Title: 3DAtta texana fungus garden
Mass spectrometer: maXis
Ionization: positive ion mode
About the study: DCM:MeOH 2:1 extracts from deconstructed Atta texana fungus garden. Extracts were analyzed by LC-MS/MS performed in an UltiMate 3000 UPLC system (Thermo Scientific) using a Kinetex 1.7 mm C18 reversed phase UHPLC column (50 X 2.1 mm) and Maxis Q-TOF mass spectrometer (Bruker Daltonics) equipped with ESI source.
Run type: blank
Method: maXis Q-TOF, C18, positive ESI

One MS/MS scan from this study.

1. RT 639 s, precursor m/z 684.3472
430.1808 : 220, 429.1794 : 427, 420.0897 : 129 = C21H12F2N5O3+, 360.1080 : 257, 359.1045 : 1000, 357.1479 : 127, 356.1486 : 260 = C21H18N5O+, 355.1479 : 501, 342.0902 : 110, 341.0908 : 184 = C21H13N2O3+, 299.1261 : 277, 285.0699 : 130, 281.1151 : 123, 239.1460 : 581 = C11H21F2O3+, 225.0913 : 375, 221.1302 : 180 = C9H18FN2O3+, 167.0918 : 316 = C7H11N4O+, 149.0767 : 106
-> Formula only (level 4): C38H43F2N7O3, [M+H]+.
